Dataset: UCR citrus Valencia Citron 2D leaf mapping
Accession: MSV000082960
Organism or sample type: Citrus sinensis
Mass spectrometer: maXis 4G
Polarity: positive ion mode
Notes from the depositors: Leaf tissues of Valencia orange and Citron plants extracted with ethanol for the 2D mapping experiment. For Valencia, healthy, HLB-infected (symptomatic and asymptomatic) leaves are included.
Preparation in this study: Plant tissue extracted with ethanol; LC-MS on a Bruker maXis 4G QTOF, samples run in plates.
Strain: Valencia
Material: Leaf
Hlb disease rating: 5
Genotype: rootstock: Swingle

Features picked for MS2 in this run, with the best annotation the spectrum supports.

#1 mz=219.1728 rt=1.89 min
[105.068,51] C8H9+ (C7H14O lost) / [119.084,153] C9H11+ (C6H12O lost) /
[131.084,115] C10H11+ (C5H12O lost) / [145.101,128] C11H13+ (C4H10O lost) /
[147.114,48] / [149.132,55] C11H17+ (C4H6O lost) /
[159.117,222] C12H15+ (C3H8O lost) / [160.124,76] /
[161.133,259] / [185.093,68] /
[186.137,84] / [201.163,1000] C15H21+ (H2O lost) /
[202.164,193] / [219.173,672] precursor
-> Ion formula C15H23O+; adduct and structure open.

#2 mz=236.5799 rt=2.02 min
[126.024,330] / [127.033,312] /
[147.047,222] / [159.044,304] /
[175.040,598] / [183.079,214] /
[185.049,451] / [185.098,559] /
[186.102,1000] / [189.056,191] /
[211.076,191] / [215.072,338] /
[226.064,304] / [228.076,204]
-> Unassigned.

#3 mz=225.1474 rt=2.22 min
[95.084,166] C7H11+ (C6H10O3 lost) / [111.079,83] C7H11O+ (C6H10O2 lost) /
[119.084,54] C9H11+ (C4H10O3 lost) / [121.098,42] /
[123.079,150] C8H11O+ (C5H10O2 lost) / [135.118,47] /
[137.132,77] C10H17+ (C3H4O3 lost) / [151.073,71] /
[161.132,100] C12H17+ (CH2O2 + H2O lost) / [179.142,339] C12H19O+ (CH2O2 lost) /
[189.127,78] C13H17O+ (2 H2O lost) / [207.137,1000] C13H19O2+ (H2O lost) /
[208.140,125] / [225.147,877] precursor
-> Ion formula C13H21O3+; adduct and structure open.

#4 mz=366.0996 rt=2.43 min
[175.038,117] C10H7O3+ (C7H13NO3S lost) / [187.039,75] C11H7O3+ (C6H13NO3S lost) /
[203.069,1000] C12H11O3+ (C5H9NO3S lost) / [204.072,85] /
[245.080,196] / [246.086,31] /
[366.099,604] precursor
-> Ion formula C17H20NO6S+; adduct and structure open.

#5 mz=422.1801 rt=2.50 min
[134.059,31] C8H8NO+ / [135.043,43] C8H7O2+ /
[188.069,294] C11H10NO2+ / [189.072,40] /
[200.071,65] / [200.107,30] C13H14NO+ /
[224.106,34] C15H14NO+ (C6H14O7 lost) / [240.103,79] /
[242.116,751] C15H16NO2+ (C6H12O6 lost) / [243.121,131] /
[260.126,345] C15H18NO3+ (C6H10O5 lost) / [261.075,43] C14H13O5+ (C7H15NO3 lost) /
[261.128,75] / [422.180,1000] precursor
-> Ion C21H28NO8+, likely [M+H]+ of C21H27NO8; structure open.

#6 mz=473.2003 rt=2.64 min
[85.026,84] C4H5O2+ / [99.044,86] C5H7O2+ /
[109.026,134] / [127.038,1000] C6H7O3+ /
[187.060,84] C8H11O5+ / [207.136,231] C13H19O2+ /
[213.037,151] C9H9O6+ / [225.147,292] C13H21O3+ /
[231.049,660] C9H11O7+ / [425.196,78] /
[455.191,737] C22H31O10+ (H2O lost) / [456.198,209] /
[471.198,235] / [473.199,317] precursor
-> Ion formula C22H33O11+; adduct and structure open.

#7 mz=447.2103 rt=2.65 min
[116.049,37] / [121.027,68] C7H5O2+ /
[121.065,155] C8H9O+ / [134.059,936] C8H8NO+ /
[135.064,159] / [150.090,28] /
[152.072,34] / [152.105,111] C9H14NO+ /
[163.076,30] / [245.077,30] /
[265.068,60] C13H13O6+ (C10H18N2O lost) / [283.082,48] /
[296.119,40] / [447.213,1000] precursor
-> Ion C23H31N2O7+, likely [M+H]+ of C23H30N2O7; structure open. Likely class: Benzene and substituted derivatives.
Structure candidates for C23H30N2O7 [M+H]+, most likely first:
  CNCCc1ccc(OC2OC(COC(=O)c3ccccc3NC)C(O)C(O)C2O)cc1 (in silico): 0.18
  something else: 0.82

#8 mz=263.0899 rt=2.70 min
[147.044,21] / [175.039,104] C10H7O3+ (C4H8O2 lost) /
[187.038,80] C11H7O3+ (C3H8O2 lost) / [189.016,16] /
[191.033,244] C10H7O4+ (C4H8O lost) / [203.025,14] /
[203.069,641] C12H11O3+ (C2H4O2 lost) / [204.072,87] /
[215.067,15] / [217.086,22] /
[245.079,80] C14H13O4+ (H2O lost) / [263.090,1000] precursor
-> Ion C14H15O5+, likely [M+H]+ of C14H14O5; structure open.
Structure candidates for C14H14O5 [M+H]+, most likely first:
  Khellactone, CC1(C)Oc2ccc3ccc(=O)oc3c2C(O)C1O: 0.30
  CC1(C)Oc2c(ccc3ccc(=O)oc23)C(O)C1O: 0.13
  CC1(C)Oc2cc3oc(=O)ccc3cc2C(O)C1O: 0.06
  CC1(C)Oc2ccc3c(=O)ccoc3c2C(O)C1O: 0.05
  something else: 0.46

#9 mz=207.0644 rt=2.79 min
[91.053,26] C7H7+ (C4H4O4 lost) / [117.032,12] /
[119.048,133] C8H7O+ (C3H4O3 lost) / [120.051,12] /
[132.018,18] / [146.036,10] /
[147.044,160] C9H7O2+ (C2H4O2 lost) / [149.023,19] C8H5O3+ (C3H6O lost) /
[157.040,31] / [163.038,9] /
[175.038,443] C10H7O3+ (CH4O lost) / [176.042,23] /
[179.070,44] C10H11O3+ (CO lost) / [207.064,1000] precursor
-> Ion formula C11H11O4+; adduct and structure open. Likely class: Cinnamic acids and derivatives. May be an in-source fragment.

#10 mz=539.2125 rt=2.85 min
[85.027,43] C4H5O2+ / [147.043,21] /
[147.066,40] / [175.038,882] C10H7O3+ /
[176.041,76] / [229.086,36] /
[231.064,30] / [231.101,1000] C14H15O3+ /
[232.102,130] / [323.125,29] /
[377.164,29] / [393.153,328] C20H25O8+ (C6H10O4 lost) /
[394.156,66]
-> Ion C26H35O12+, likely [M+H]+ of C26H34O12; structure open.
Structure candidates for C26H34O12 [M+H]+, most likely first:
  CC(C)=CCc1c(OC2OC(COC3OC(C)C(O)C(O)C3O)C(O)C(O)C2O)ccc2ccc(=O)oc12 (in silico): 0.18
  something else: 0.82

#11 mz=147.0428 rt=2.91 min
[91.053,102] C7H7+ (C2O2 lost) / [118.982,17] /
[119.048,138] C8H7O+ (CO lost) / [120.052,16] /
[130.007,14] / [145.062,30] /
[147.043,1000] precursor
-> Ion formula C9H7O2+; adduct and structure open.

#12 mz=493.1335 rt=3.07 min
[105.033,55] C7H5O+ / [175.038,157] C10H7O3+ /
[176.042,58] / [177.055,155] C10H9O3+ /
[191.033,46] C10H7O4+ / [203.074,57] /
[224.107,159] / [227.069,115] C14H11O3+ /
[242.116,82] / [245.080,1000] C14H13O4+ /
[246.083,167] / [332.118,61] /
[339.109,50] / [473.222,93]
-> Ion formula C23H25O12+; adduct and structure open.

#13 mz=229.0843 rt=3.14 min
[121.107,28] / [127.033,44] /
[129.068,28] C10H9+ (C4H4O3 lost) / [147.043,34] C9H7O2+ (C5H6O lost) /
[157.063,32] C11H9O+ (C3H4O2 lost) / [159.042,56] C10H7O2+ (C4H6O lost) /
[169.063,35] C12H9O+ (C2H4O2 lost) / [175.037,114] C10H7O3+ (C4H6 lost) /
[183.078,28] C13H11O+ (CH2O2 lost) / [187.036,55] C11H7O3+ (C3H6 lost) /
[201.055,28] C12H9O3+ (C2H4 lost) / [211.079,42] /
[214.060,72] / [229.085,1000] precursor
-> Ion formula C14H13O3+; adduct and structure open.
Structure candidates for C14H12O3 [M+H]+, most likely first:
  angenomalin, C=C(C)C1Cc2c(ccc3ccc(=O)oc23)O1: 0.14
  Seselin, CC1(C)C=Cc2c(ccc3ccc(=O)oc23)O1: 0.10
  2-prop-1-en-2-yl-2,3-dihydrofuro[2,3-g]chromen-6-one, C=C(C)C1Cc2cc3oc(=O)ccc3cc2O1: 0.07
  something else: 0.69

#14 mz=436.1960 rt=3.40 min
[176.067,34] / [212.071,25] /
[224.106,107] C15H14NO+ / [225.112,34] /
[226.086,97] C14H12NO2+ / [241.106,26] /
[249.060,36] / [256.133,1000] C16H18NO2+ (C6H12O6 lost) /
[257.137,151] / [258.134,27] /
[274.142,514] C16H20NO3+ (C6H10O5 lost) / [275.147,114] /
[339.146,31] / [436.197,90] precursor
-> Ion C22H30NO8+, likely [M+H]+ of C22H29NO8; structure open.

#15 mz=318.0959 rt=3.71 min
[183.067,21] / [201.030,20] /
[214.047,79] C12H8NO3+ (C4H8O3 lost) / [232.065,19] /
[242.045,75] C13H8NO4+ (C3H8O2 lost) / [243.045,32] /
[245.031,20] / [246.037,179] C12H8NO5+ (C4H8O lost) /
[260.056,85] / [288.047,291] C14H10NO6+ (C2H6 lost) /
[303.073,618] / [304.075,86] /
[305.088,27] / [318.096,1000] precursor
-> Ion C16H16NO6+, likely [M+H]+ of C16H15NO6; structure open.

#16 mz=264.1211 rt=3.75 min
[131.048,149] C9H7O+ (C5H11NO3 lost) / [159.044,38] /
[189.053,1000] C11H9O3+ (C3H9NO lost) / [190.056,136] /
[247.095,928] C14H15O4+ (NH3 lost) / [248.099,148]
-> Ion C14H18NO4+, likely [M+NH4]+ of C14H14O4; structure open. Likely class: Coumarins and derivatives.
Structure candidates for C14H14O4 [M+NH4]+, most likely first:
  7-methoxy-8-(3-oxobutyl)chromen-2-one, COc1ccc2ccc(=O)oc2c1CCC(C)=O: 0.46
  something else: 0.54

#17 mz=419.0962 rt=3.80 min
[95.087,47] / [105.033,1000] C7H5O+ /
[106.034,71] / [123.043,97] C7H7O2+ /
[175.041,41] / [214.164,40] /
[251.054,169] C12H11O6+ (C8H8O4 lost) / [279.050,120] /
[297.061,294] C13H13O8+ (C7H6O2 lost) / [319.083,49] /
[365.111,41] / [383.070,125] /
[402.091,41] / [417.110,53]
-> Ion formula C20H19O10+; adduct and structure open.

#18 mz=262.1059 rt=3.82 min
[184.049,35] / [187.037,28] /
[203.070,333] C12H11O3+ (C2H5NO lost) / [204.070,28] /
[212.045,83] / [213.052,25] /
[227.066,55] / [230.056,42] /
[245.079,1000] C14H13O4+ (NH3 lost) / [246.082,138] /
[247.087,28]
-> Ion formula C14H16NO4+; adduct and structure open.

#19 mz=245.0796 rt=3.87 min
[115.052,11] / [128.062,12] /
[160.052,14] / [168.055,11] /
[184.050,33] / [187.037,47] C11H7O3+ (C3H6O lost) /
[188.043,13] / [203.069,326] C12H11O3+ (C2H2O lost) /
[204.073,29] / [212.046,68] /
[213.052,19] / [227.068,46] C14H11O3+ (H2O lost) /
[230.055,46] / [245.079,1000] precursor
-> Ion formula C14H13O4+; adduct and structure open.

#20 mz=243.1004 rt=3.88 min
[131.048,127] C9H7O+ (C6H8O2 lost) / [147.043,16] C9H7O2+ (C6H8O lost) /
[159.043,49] C10H7O2+ (C5H8O lost) / [173.058,33] C11H9O2+ (C4H6O lost) /
[175.039,56] C10H7O3+ (C5H8 lost) / [185.059,30] C12H9O2+ (C3H6O lost) /
[187.038,92] C11H7O3+ (C4H8 lost) / [189.054,264] C11H9O3+ (C4H6 lost) /
[201.053,102] C12H9O3+ (C3H6 lost) / [203.070,75] C12H11O3+ (C3H4 lost) /
[212.045,17] / [213.054,27] C13H9O3+ (C2H6 lost) /
[230.048,18] / [243.100,1000] precursor
-> Ion formula C15H15O3+; adduct and structure open.

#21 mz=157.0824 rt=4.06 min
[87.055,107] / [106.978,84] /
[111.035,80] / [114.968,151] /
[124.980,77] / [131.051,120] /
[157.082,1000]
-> No confident match or formula.

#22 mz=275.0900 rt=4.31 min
[187.074,46] C12H11O2+ (C3H4O3 lost) / [202.083,59] /
[205.047,101] C11H9O4+ (C4H6O lost) / [218.017,45] /
[221.042,235] C11H9O5+ (C4H6 lost) / [226.081,48] /
[230.043,45] / [232.034,46] /
[233.041,119] C12H9O5+ (C3H6 lost) / [243.063,68] C14H11O4+ (CH4O lost) /
[245.042,140] C13H9O5+ (C2H6 lost) / [256.132,158] /
[273.060,47] / [275.090,1000] precursor
-> Ion formula C15H15O5+; adduct and structure open.
Structure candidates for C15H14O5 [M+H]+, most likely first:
  CC1=CCc2c(cc3oc(CO)cc(=O)c3c2O)OC1: 0.09
  Ptaerochromenol, CC1(C)C=Cc2c(cc(O)c3c(=O)cc(CO)oc23)O1: 0.04
  something else: 0.87

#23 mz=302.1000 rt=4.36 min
[184.073,26] C12H10NO+ (C4H6O4 lost) / [198.053,64] C12H8NO2+ (C4H8O3 lost) /
[226.045,68] / [241.072,159] /
[242.075,35] / [244.062,71] /
[252.720,30] / [269.067,253] /
[272.056,37] C14H10NO5+ (C2H6 lost) / [284.162,49] /
[286.068,45] C15H12NO5+ (CH4 lost) / [287.076,436] /
[288.079,53] / [302.099,1000] precursor
-> Ion C16H16NO5+, likely [M+H]+ of C16H15NO5; structure open. Likely class: Quinolines and derivatives.
Structure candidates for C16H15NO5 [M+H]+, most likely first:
  Citpressine I, COc1cc(O)c2c(=O)c3ccc(O)c(OC)c3n(C)c2c1: 0.15
  grandisine I, COc1cc(O)c2c(=O)c3ccc(OC)c(O)c3n(C)c2c1: 0.05
  something else: 0.80

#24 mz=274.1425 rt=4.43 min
[172.074,35] / [200.070,26] /
[202.086,26] / [209.087,23] /
[224.106,71] C15H14NO+ (CH6O2 lost) / [226.085,151] C14H12NO2+ (C2H8O lost) /
[227.089,23] / [240.103,23] /
[256.132,1000] C16H18NO2+ (H2O lost) / [257.136,156] /
[274.143,135] precursor
-> Ion C16H20NO3+, likely [M+H]+ of C16H19NO3; structure open.
Structure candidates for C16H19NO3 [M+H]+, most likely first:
  COc1c(C=CC(C)(C)O)c(=O)n(C)c2ccccc12: 0.45
  something else: 0.55

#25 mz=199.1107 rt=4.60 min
[129.067,135] / [143.084,103] C11H11+ (C3H4O lost) /
[157.062,326] C11H9O+ (C3H6 lost) / [158.074,129] /
[165.069,91] C13H9+ (CH6O lost) / [166.076,131] /
[169.063,90] C12H9O+ (C2H6 lost) / [170.068,109] /
[171.081,222] / [171.115,80] C13H15+ (CO lost) /
[174.973,123] / [183.081,69] /
[184.087,245] / [199.111,1000] precursor
-> Ion formula C14H15O+; adduct and structure open.

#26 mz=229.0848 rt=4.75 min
[131.047,28] C9H7O+ (C5H6O2 lost) / [147.043,81] C9H7O2+ (C5H6O lost) /
[155.083,18] / [159.043,75] C10H7O2+ (C4H6O lost) /
[173.057,25] C11H9O2+ (C3H4O lost) / [173.096,19] C12H13O+ (C2O2 lost) /
[175.038,351] C10H7O3+ (C4H6 lost) / [186.068,23] /
[187.037,101] C11H7O3+ (C3H6 lost) / [187.079,24] /
[201.055,34] C12H9O3+ (C2H4 lost) / [213.056,20] /
[214.057,14] / [229.084,1000] precursor
-> Ion formula C14H13O3+; adduct and structure open.

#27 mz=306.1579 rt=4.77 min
[116.049,82] C8H6N+ (C11H14N2O lost) / [130.062,94] /
[134.058,1000] C8H8NO+ (C11H12N2 lost) / [135.061,61] /
[146.060,50] C9H8NO+ (C10H12N2 lost) / [171.091,44] C11H11N2+ (C8H9NO lost) /
[175.086,73] C10H11N2O+ (C9H9N lost) / [189.100,98] C11H13N2O+ (C8H7N lost) /
[247.121,81] C17H15N2+ (C2H5NO lost) / [275.113,214] /
[276.118,57] / [282.102,49] /
[288.151,68] / [306.160,839] precursor
-> Ion C19H20N3O+, likely [M+H]+ of C19H19N3O; structure open.

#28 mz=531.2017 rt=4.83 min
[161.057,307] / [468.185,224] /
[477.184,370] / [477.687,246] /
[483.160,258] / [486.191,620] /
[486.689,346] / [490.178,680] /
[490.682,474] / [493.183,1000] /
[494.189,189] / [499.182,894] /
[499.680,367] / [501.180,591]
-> No confident match or formula.

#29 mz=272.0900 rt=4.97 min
[172.072,6] / [200.069,13] C12H10NO2+ (C3H4O2 lost) /
[201.076,8] / [214.048,36] C12H8NO3+ (C3H6O lost) /
[215.058,7] / [228.069,11] /
[229.072,68] / [230.072,6] /
[244.097,14] / [257.067,192] /
[258.071,32] / [272.091,1000] precursor
-> Ion C15H14NO4+, likely [M+H]+ of C15H13NO4; structure open.
Structure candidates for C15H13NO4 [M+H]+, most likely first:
  6,8-dimethoxy-3-methyl-9H-carbazole-1,4-dione, COc1cc(OC)c2[nH]c3c(c2c1)C(=O)C(C)=CC3=O: 0.10
  5,7-dimethoxy-3-methyl-9H-carbazole-1,4-dione, COc1cc(OC)c2c3c([nH]c2c1)C(=O)C=C(C)C3=O: 0.07
  3,6-dimethoxy-2-methyl-9H-carbazole-1,4-dione, COC1=C(C)C(=O)c2[nH]c3ccc(OC)cc3c2C1=O: 0.04
  8-hydroxy-3,7-dimethoxy-4-methylindeno[1,2-b]pyridin-5-one, COc1cc2c(cc1O)-c1ncc(OC)c(C)c1C2=O: 0.03
  something else: 0.76

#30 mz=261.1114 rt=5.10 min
[134.033,35] / [149.058,24] /
[162.029,138] / [177.056,35] /
[190.024,125] / [191.029,24] /
[205.048,1000] C11H9O4+ (C4H8 lost) / [205.097,30] /
[206.054,100] / [229.053,23] /
[261.112,461] precursor
-> Ion C15H17O4+, likely [M+H]+ of C15H16O4; structure open.

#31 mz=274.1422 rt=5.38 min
[170.040,63] / [179.047,101] C13H7O+ (C3H13NO2 lost) /
[185.061,45] / [190.058,83] /
[211.074,63] C14H11O2+ (C2H9NO lost) / [213.050,156] /
[215.066,39] / [229.084,1000] C14H13O3+ (C2H7N lost) /
[230.090,163] / [231.093,59] /
[233.103,56] / [252.963,38] /
[253.114,45] / [266.073,40]
-> Ion formula C16H20NO3+; adduct and structure open.

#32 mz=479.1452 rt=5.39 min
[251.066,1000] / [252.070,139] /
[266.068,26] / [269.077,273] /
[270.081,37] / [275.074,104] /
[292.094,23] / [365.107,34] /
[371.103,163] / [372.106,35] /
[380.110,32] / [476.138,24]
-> Ion formula C28H24NaO6+; adduct and structure open.

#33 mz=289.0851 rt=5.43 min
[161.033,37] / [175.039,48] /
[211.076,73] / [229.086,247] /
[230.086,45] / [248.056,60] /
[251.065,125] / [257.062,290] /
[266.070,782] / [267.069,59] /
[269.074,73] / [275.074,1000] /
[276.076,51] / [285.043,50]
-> Unassigned.
